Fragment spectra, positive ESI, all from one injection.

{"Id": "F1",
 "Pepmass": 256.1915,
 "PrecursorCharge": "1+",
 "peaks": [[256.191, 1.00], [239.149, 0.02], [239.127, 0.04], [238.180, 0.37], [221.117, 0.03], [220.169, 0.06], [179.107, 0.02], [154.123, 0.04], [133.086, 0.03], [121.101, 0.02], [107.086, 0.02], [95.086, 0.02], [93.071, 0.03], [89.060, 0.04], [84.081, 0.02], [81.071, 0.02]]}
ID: Ion formula C14H26NO3+; adduct and structure open. Elutes at 0.9 min.
Peaks:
256.191 C14H26NO3+ (precursor)
238.180 C14H24NO2+ (H2O lost)
220.169 C14H22NO+ (2 H2O lost)
179.107 C11H15O2+ (C3H11NO lost)
154.123 C9H16NO+
121.101 C9H13+
107.086 C8H11+
95.086 C7H11+
93.071 C7H9+
84.081 C5H10N+
81.071 C6H9+

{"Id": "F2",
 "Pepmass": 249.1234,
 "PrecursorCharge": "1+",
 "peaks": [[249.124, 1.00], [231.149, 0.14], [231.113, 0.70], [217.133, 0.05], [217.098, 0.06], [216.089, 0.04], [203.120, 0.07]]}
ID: Ion formula C13H17N2O3+; adduct and structure open. Elutes at 1.0 min.
Ranked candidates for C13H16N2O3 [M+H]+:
CC1=C(N2CC2)C(=O)C(CCO)=C(N2CC2)C1=O 0.07
Cc1c(CO)c2c(n1C)C(=O)C=C(N(C)C)C2=O 0.07
other 0.86
Peaks:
249.124 C13H17N2O3+ (precursor)
231.113 C13H15N2O2+ (H2O lost)
217.098 C12H13N2O2+ (CH4O lost)

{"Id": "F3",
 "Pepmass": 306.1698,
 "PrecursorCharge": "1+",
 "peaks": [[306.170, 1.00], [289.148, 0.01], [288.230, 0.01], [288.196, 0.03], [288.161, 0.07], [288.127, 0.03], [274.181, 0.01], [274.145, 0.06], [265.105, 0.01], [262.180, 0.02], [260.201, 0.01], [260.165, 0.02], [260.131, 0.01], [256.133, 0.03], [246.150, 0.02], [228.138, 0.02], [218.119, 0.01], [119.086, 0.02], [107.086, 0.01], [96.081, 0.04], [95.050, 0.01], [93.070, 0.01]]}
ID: Ion formula C17H24NO4+; adduct and structure open. Elutes at 1.0 min.
Peaks:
306.170 C17H24NO4+ (precursor)
288.161 C17H22NO3+ (H2O lost)
274.145 C16H20NO3+ (CH4O lost)
260.165 C16H22NO2+ (CH2O2 lost)
256.133 C16H18NO2+ (CH6O2 lost)
246.150 C15H20NO2+ (C2H4O2 lost)
218.119 C13H16NO2+ (C4H8O2 lost)
119.086 C9H11+
107.086 C8H11+
96.081 C6H10N+
95.050 C6H7O+
93.070 C7H9+

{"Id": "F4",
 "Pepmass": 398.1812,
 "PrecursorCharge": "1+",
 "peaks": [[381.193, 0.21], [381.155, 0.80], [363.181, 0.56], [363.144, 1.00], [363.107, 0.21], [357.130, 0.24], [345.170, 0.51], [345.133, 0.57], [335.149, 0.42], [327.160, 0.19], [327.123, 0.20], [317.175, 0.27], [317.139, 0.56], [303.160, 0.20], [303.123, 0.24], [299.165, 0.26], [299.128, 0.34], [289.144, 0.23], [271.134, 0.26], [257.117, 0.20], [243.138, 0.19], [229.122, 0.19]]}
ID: Likely formula C19H24O8 ([M+NH4]+, ion C19H28NO8+). Elutes at 1.0 min.
Peaks:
381.155 C19H25O8+ (NH3 lost)
363.144 C19H23O7+ (H2O + NH3 lost)
345.133 C19H21O6+ (2 H2O + NH3 lost)
335.149 C18H23O6+ (CH5NO2 lost)
327.123 C19H19O5+ (H9NO3 lost)
317.139 C18H21O5+ (CH7NO3 lost)
303.160 C18H23O4+ (CH5NO4 lost)
303.123 C17H19O5+ (C2H9NO3 lost)
299.128 C18H19O4+ (CH9NO4 lost)
289.144 C17H21O4+
271.134 C17H19O3+
243.138 C16H19O2+

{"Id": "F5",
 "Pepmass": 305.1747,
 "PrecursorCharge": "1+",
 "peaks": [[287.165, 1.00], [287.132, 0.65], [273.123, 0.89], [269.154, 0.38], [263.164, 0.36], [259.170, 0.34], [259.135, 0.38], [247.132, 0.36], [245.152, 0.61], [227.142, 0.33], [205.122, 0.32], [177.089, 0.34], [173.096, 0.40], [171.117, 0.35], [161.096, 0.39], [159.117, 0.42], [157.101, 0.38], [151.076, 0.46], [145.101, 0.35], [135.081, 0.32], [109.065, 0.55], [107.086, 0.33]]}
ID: Ion formula C18H25O4+; adduct and structure open. Elutes at 1.0 min.
Peaks:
287.165 C18H23O3+ (H2O lost)
269.154 C18H21O2+ (2 H2O lost)
259.170 C17H23O2+ (CH2O2 lost)
173.096 C12H13O+
171.117 C13H15+
161.096 C11H13O+
159.117 C12H15+
157.101 C12H13+
151.076 C9H11O2+
145.101 C11H13+
135.081 C9H11O+
109.065 C7H9O+
107.086 C8H11+

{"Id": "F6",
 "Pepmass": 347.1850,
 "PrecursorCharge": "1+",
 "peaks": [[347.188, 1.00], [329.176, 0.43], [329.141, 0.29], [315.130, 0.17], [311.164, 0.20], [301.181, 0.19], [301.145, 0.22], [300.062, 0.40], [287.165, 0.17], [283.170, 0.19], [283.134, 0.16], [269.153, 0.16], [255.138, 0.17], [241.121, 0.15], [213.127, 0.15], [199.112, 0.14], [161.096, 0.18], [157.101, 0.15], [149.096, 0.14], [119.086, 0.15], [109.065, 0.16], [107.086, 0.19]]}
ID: Ion formula C20H27O5+; adduct and structure open. Elutes at 1.1 min.
Peaks:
347.188 C20H27O5+ (precursor)
329.176 C20H25O4+ (H2O lost)
311.164 C20H23O3+ (2 H2O lost)
301.181 C19H25O3+ (CH2O2 lost)
301.145 C18H21O4+ (C2H6O lost)
287.165 C18H23O3+ (C2H4O2 lost)
283.170 C19H23O2+ (CH2O2 + H2O lost)
283.134 C18H19O3+ (C2H8O2 lost)
255.138 C17H19O2+ (C3H8O3 lost)
213.127 C15H17O+
199.112 C14H15O+
161.096 C11H13O+
157.101 C12H13+
149.096 C10H13O+
119.086 C9H11+
109.065 C7H9O+
107.086 C8H11+

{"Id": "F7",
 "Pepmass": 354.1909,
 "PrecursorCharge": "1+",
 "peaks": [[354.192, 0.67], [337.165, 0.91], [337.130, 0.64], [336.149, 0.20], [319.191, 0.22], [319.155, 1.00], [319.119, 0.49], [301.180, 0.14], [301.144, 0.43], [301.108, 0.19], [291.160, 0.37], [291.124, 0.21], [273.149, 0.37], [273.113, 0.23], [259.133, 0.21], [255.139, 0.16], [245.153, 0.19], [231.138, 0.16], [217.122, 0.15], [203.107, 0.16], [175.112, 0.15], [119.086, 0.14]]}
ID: Likely formula C18H24O6 ([M+NH4]+, ion C18H28NO6+). Elutes at 1.1 min.
Peaks:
354.192 C18H28NO6+ (precursor)
337.165 C18H25O6+ (NH3 lost)
319.155 C18H23O5+ (H2O + NH3 lost)
301.144 C18H21O4+ (2 H2O + NH3 lost)
291.160 C17H23O4+ (CH5NO2 lost)
291.124 C16H19O5+ (C2H9NO lost)
273.149 C17H21O3+ (CH7NO3 lost)
273.113 C16H17O4+ (C2H11NO2 lost)
259.133 C16H19O3+ (C2H9NO3 lost)
255.139 C17H19O2+ (CH9NO4 lost)
231.138 C15H19O2+
217.122 C14H17O2+
203.107 C13H15O2+
175.112 C12H15O+
119.086 C9H11+

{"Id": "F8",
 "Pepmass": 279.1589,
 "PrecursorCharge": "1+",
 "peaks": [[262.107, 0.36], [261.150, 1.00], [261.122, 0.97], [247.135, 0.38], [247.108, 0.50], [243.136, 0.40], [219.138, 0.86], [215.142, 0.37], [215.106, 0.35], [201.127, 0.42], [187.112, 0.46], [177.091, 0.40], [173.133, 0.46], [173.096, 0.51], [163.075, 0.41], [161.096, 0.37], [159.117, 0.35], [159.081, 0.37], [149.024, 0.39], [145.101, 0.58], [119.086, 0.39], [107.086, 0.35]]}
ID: Ion formula C16H23O4+; adduct and structure open. Elutes at 1.1 min.
Peaks:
261.150 C16H21O3+ (H2O lost)
247.135 C15H19O3+ (CH4O lost)
219.138 C14H19O2+ (C2H4O2 lost)
201.127 C14H17O+ (C2H6O3 lost)
187.112 C13H15O+ (C3H8O3 lost)
177.091 C11H13O2+
173.133 C13H17+
173.096 C12H13O+
163.075 C10H11O2+
161.096 C11H13O+
159.117 C12H15+
159.081 C11H11O+
149.024 C8H5O3+
145.101 C11H13+
119.086 C9H11+
107.086 C8H11+

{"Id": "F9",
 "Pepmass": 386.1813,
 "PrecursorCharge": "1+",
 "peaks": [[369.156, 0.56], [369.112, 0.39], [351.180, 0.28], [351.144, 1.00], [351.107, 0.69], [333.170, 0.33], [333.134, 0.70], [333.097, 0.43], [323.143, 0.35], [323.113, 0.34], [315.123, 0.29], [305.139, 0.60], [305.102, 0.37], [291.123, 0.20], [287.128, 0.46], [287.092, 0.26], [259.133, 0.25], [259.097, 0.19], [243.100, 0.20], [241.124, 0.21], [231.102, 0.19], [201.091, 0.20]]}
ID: Likely formula C18H24O8 ([M+NH4]+, ion C18H28NO8+). Elutes at 1.1 min.
Peaks:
369.156 C18H25O8+ (NH3 lost)
351.144 C18H23O7+ (H2O + NH3 lost)
333.134 C18H21O6+ (2 H2O + NH3 lost)
323.113 C16H19O7+ (C2H9NO lost)
315.123 C18H19O5+ (H9NO3 lost)
305.139 C17H21O5+ (CH7NO3 lost)
305.102 C16H17O6+ (C2H11NO2 lost)
291.123 C16H19O5+ (C2H9NO3 lost)
287.128 C17H19O4+ (CH9NO4 lost)
287.092 C16H15O5+ (C2H13NO3 lost)
259.133 C16H19O3+
259.097 C15H15O4+
241.124 C16H17O2+
201.091 C13H13O2+

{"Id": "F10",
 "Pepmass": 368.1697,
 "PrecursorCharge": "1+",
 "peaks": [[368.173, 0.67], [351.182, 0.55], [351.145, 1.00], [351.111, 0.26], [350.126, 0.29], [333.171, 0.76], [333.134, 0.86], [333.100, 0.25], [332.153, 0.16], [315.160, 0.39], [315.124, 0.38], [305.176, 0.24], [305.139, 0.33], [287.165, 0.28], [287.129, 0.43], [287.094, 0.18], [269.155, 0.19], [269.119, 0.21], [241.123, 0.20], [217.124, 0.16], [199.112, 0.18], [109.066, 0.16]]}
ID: Likely formula C18H22O7 ([M+NH4]+, ion C18H26NO7+). Elutes at 1.1 min.
Peaks:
368.173 C18H26NO7+ (precursor)
351.145 C18H23O7+ (NH3 lost)
333.134 C18H21O6+ (H2O + NH3 lost)
315.124 C18H19O5+ (2 H2O + NH3 lost)
305.139 C17H21O5+ (CH5NO2 lost)
287.129 C17H19O4+ (CH7NO3 lost)
269.119 C17H17O3+ (CH9NO4 lost)
241.123 C16H17O2+
217.124 C14H17O2+
199.112 C14H15O+
109.066 C7H9O+

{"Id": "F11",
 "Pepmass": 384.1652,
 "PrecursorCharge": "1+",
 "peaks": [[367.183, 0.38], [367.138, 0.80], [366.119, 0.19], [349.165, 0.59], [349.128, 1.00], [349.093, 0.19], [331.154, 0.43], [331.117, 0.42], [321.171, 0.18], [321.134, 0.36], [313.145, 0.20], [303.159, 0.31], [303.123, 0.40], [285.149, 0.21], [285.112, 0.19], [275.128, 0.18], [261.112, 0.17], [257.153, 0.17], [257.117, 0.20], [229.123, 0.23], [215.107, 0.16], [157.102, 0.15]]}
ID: Likely formula C18H22O8 ([M+NH4]+, ion C18H26NO8+). Elutes at 1.1 min.
Peaks:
349.128 C18H21O7+ (H2O + NH3 lost)
321.134 C17H21O6+ (CH5NO2 lost)
303.123 C17H19O5+ (CH7NO3 lost)
285.112 C17H17O4+ (CH9NO4 lost)
275.128 C16H19O4+
261.112 C15H17O4+
257.117 C16H17O3+
229.123 C15H17O2+
215.107 C14H15O2+
157.102 C12H13+

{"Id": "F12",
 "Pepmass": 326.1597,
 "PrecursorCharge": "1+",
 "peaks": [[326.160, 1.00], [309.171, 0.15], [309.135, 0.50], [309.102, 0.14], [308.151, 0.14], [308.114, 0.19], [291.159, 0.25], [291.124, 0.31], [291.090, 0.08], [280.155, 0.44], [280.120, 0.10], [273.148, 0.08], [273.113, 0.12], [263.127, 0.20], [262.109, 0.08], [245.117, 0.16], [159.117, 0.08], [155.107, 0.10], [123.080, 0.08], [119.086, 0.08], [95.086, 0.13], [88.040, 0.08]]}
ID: Ion formula C16H24NO6+; adduct and structure open. Elutes at 1.1 min.
Peaks:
326.160 C16H24NO6+ (precursor)
309.135 C16H21O6+ (NH3 lost)
308.151 C16H22NO5+ (H2O lost)
291.124 C16H19O5+ (H2O + NH3 lost)
280.155 C15H22NO4+ (CH2O2 lost)
273.113 C16H17O4+ (2 H2O + NH3 lost)
262.109 C14H16NO4+ (C2H8O2 lost)
245.117 C15H17O3+ (CH7NO3 lost)
159.117 C12H15+
155.107 C9H15O2+
123.080 C8H11O+
119.086 C9H11+
95.086 C7H11+
88.040 C3H6NO2+

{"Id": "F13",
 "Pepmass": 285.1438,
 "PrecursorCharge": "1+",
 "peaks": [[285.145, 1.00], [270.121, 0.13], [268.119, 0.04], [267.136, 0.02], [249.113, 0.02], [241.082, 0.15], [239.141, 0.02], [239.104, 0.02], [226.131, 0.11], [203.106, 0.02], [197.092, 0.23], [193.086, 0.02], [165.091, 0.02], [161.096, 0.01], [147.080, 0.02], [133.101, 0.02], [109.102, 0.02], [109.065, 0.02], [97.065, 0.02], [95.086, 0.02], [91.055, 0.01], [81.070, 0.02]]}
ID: Ion formula C13H21N2O5+; adduct and structure open. Elutes at 1.2 min.
Peaks:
285.145 C13H21N2O5+ (precursor)
270.121 C12H18N2O5+•
268.119 C13H18NO5+ (NH3 lost)
267.136 C13H19N2O4+ (H2O lost)
241.082 C10H13N2O5+ (C3H8 lost)
239.104 C11H15N2O4+ (C2H6O lost)
226.131 C11H18N2O3+•
197.092 C9H13N2O3+ (C4H8O2 lost)
165.091 C10H13O2+
161.096 C11H13O+
147.080 C10H11O+
133.101 C10H13+
109.102 C8H13+
109.065 C7H9O+
97.065 C6H9O+
95.086 C7H11+
91.055 C7H7+
81.070 C6H9+

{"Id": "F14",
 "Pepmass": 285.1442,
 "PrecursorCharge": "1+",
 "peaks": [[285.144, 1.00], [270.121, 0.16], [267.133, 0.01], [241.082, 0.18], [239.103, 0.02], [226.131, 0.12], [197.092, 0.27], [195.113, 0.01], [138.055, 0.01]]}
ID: Best structure, with high confidence: Palythene, CC=CNC1=C(OC)C(=NCC(=O)O)CC(O)(CO)C1 (C13H20N2O5, [M+H]+). Class: Carboxylic acids and derivatives. Elutes at 1.5 min.
Ranked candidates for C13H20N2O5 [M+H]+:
Palythene, CC=CNC1=C(OC)C(=NCC(=O)O)CC(O)(CO)C1 0.98
other 0.02
Peaks:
285.144 C13H21N2O5+ (precursor)
270.121 C12H18N2O5+•
241.082 C10H13N2O5+ (C3H8 lost)
239.103 C11H15N2O4+ (C2H6O lost)
226.131 C11H18N2O3+•
197.092 C9H13N2O3+ (C4H8O2 lost)
195.113 C10H15N2O2+ (C3H6O3 lost)
138.055 C7H8NO2+

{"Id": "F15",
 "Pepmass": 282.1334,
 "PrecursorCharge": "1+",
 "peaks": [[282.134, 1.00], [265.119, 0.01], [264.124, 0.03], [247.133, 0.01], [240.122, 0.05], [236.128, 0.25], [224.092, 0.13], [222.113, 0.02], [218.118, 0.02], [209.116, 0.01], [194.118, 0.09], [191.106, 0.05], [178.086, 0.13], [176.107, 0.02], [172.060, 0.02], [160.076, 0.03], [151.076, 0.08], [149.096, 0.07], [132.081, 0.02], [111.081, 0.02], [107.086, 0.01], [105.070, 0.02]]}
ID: Likely formula C14H19NO5 ([M+H]+, ion C14H20NO5+). Class: Carboxylic acids and derivatives. Elutes at 2.0 min.
Ranked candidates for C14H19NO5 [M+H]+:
CC(=O)C=CC=C(C)C1CNC(C(=O)O)C1CC(=O)O (in silico) 0.22
other 0.78
Peaks:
282.134 C14H20NO5+ (precursor)
264.124 C14H18NO4+ (H2O lost)
236.128 C13H18NO3+ (CH2O2 lost)
224.092 C11H14NO4+ (C3H6O lost)
222.113 C12H16NO3+ (C2H4O2 lost)
218.118 C13H16NO2+ (CH2O2 + H2O lost)
194.118 C11H16NO2+ (C3H4O3 lost)
178.086 C10H12NO2+
176.107 C11H14NO+
172.060 C7H10NO4+
160.076 C10H10NO+
151.076 C9H11O2+
149.096 C10H13O+
132.081 C9H10N+
111.081 C7H11O+
107.086 C8H11+
105.070 C8H9+

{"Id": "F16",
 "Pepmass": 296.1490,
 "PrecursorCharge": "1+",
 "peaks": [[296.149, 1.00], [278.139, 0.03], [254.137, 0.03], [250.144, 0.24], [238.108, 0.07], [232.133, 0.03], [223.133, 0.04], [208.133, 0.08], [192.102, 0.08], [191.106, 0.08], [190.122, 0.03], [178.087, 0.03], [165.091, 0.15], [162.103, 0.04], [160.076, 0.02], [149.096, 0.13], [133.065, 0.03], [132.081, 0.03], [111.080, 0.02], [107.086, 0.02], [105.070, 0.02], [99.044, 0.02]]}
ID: Likely formula C15H21NO5 ([M+H]+, ion C15H22NO5+). Elutes at 4.2 min.
Peaks:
296.149 C15H22NO5+ (precursor)
278.139 C15H20NO4+ (H2O lost)
250.144 C14H20NO3+ (CH2O2 lost)
238.108 C12H16NO4+ (C3H6O lost)
232.133 C14H18NO2+ (CH2O2 + H2O lost)
223.133 C13H19O3+ (C2H3NO2 lost)
208.133 C12H18NO2+ (C3H4O3 lost)
192.102 C11H14NO2+
191.106 C12H15O2+
190.122 C12H16NO+
178.087 C10H12NO2+
165.091 C10H13O2+
160.076 C10H10NO+
149.096 C10H13O+
133.065 C9H9O+
132.081 C9H10N+
111.080 C7H11O+
107.086 C8H11+
105.070 C8H9+
99.044 C5H7O2+

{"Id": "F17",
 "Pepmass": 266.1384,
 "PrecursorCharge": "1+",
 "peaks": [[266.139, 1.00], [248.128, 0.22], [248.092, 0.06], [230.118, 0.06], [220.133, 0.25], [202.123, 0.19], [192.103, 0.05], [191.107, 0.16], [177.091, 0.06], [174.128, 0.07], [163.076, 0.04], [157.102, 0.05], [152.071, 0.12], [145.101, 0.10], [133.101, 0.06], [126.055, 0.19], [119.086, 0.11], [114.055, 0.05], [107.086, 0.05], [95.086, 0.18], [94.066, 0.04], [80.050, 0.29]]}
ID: Ion formula C14H20NO4+; adduct and structure open. Elutes at 4.5 min.
Peaks:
266.139 C14H20NO4+ (precursor)
248.128 C14H18NO3+ (H2O lost)
230.118 C14H16NO2+ (2 H2O lost)
220.133 C13H18NO2+ (CH2O2 lost)
202.123 C13H16NO+ (CH2O2 + H2O lost)
192.103 C11H14NO2+ (C3H6O2 lost)
191.107 C12H15O2+ (C2H5NO2 lost)
177.091 C11H13O2+ (C3H7NO2 lost)
174.128 C12H16N+ (C2H4O4 lost)
163.076 C10H11O2+
157.102 C12H13+
152.071 C8H10NO2+
145.101 C11H13+
133.101 C10H13+
126.055 C6H8NO2+
119.086 C9H11+
114.055 C5H8NO2+
107.086 C8H11+
95.086 C7H11+
94.066 C6H8N+
80.050 C5H6N+

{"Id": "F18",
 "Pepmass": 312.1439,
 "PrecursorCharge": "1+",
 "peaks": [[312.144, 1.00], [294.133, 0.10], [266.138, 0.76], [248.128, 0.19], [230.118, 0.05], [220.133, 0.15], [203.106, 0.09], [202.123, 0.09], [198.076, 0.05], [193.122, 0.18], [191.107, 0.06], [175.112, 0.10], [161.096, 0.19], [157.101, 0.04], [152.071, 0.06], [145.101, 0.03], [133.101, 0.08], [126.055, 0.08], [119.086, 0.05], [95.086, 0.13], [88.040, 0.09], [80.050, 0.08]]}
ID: Putatively 3-Pyrrolidineacetic acid, 2-carboxy-4-[(1Z,3E,5R)-5-carboxy-1-methyl-1,3-hexadien-1-yl]-, (2S,3S,4S)- (C15H21NO6, [M+H]+): CC(=CC=CC(C)C(=O)O)C1CNC(C(=O)O)C1CC(=O)O. Belongs to Carboxylic acids and derivatives. Elutes at 4.5 min.
Peaks:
312.144 C15H22NO6+ (precursor)
266.138 C14H20NO4+ (CH2O2 lost)
230.118 C14H16NO2+ (CH6O4 lost)
203.106 C13H15O2+
202.123 C13H16NO+
198.076 C9H12NO4+
193.122 C12H17O2+
191.107 C12H15O2+
175.112 C12H15O+
161.096 C11H13O+
157.101 C12H13+
152.071 C8H10NO2+
145.101 C11H13+
133.101 C10H13+
126.055 C6H8NO2+
119.086 C9H11+
95.086 C7H11+
88.040 C3H6NO2+
80.050 C5H6N+

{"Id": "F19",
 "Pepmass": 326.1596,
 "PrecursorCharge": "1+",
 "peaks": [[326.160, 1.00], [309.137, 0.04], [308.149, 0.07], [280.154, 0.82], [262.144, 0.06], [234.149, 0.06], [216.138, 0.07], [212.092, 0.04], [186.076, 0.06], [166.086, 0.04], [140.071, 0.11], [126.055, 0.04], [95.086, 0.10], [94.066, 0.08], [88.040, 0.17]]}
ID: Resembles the [M+H]+ spectrum of 3-Pyrrolidineacetic acid, 2-carboxy-4-[(1Z,3E,5R)-5-carboxy-1-methyl-1,3-hexadien-1-yl]-, (2S,3S,4S)- (CC(=CC=CC(C)C(=O)O)C1CNC(C(=O)O)C1CC(=O)O, m/z 312.1442); the precursor differs by +CH2. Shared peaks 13, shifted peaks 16. So [M+H]+ of C16H23NO6. The scaffold is a hypothesis. Elutes at 4.7 min.
Peaks:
326.160 C16H24NO6+ (precursor)
308.149 C16H22NO5+ (H2O lost)
280.154 C15H22NO4+ (CH2O2 lost)
262.144 C15H20NO3+ (CH2O2 + H2O lost)
234.149 C14H20NO2+ (C2H4O4 lost)
216.138 C14H18NO+
212.092 C10H14NO4+
186.076 C8H12NO4+
166.086 C9H12NO2+
140.071 C7H10NO2+
126.055 C6H8NO2+
95.086 C7H11+
94.066 C6H8N+
88.040 C3H6NO2+

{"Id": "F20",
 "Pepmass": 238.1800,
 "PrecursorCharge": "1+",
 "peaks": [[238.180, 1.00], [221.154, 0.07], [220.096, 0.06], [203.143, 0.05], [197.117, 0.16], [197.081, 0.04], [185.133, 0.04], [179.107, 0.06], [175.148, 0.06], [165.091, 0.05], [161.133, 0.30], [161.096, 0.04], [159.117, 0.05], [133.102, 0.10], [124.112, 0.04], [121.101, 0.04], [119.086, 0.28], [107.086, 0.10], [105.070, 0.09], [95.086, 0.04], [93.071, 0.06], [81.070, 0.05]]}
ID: Ion formula C14H24NO2+; adduct and structure open. Elutes at 5.5 min.
Peaks:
238.180 C14H24NO2+ (precursor)
221.154 C14H21O2+ (NH3 lost)
203.143 C14H19O+ (H2O + NH3 lost)
185.133 C14H17+ (2 H2O + NH3 lost)
179.107 C11H15O2+ (C3H9N lost)
175.148 C13H19+ (CH5NO2 lost)
165.091 C10H13O2+ (C4H11N lost)
161.133 C12H17+ (C2H7NO2 lost)
161.096 C11H13O+ (C3H11NO lost)
159.117 C12H15+ (C2H9NO2 lost)
133.102 C10H13+
124.112 C8H14N+
121.101 C9H13+
119.086 C9H11+
107.086 C8H11+
105.070 C8H9+
95.086 C7H11+
93.071 C7H9+
81.070 C6H9+

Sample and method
Source given for the study: environmental samples
MS platform: Q Exactive
Preparation in this study: Solid-phase extracted (PPL) seawater DOM; native spray infusion with or without metal mix (Fe) addition; Q Exactive.
This injection: treatment: no metal added; method: native electrospray, Q Exactive; material: surface seawater DOM (PPL extract); setting: California Current Ecosystem surface seawater
Project: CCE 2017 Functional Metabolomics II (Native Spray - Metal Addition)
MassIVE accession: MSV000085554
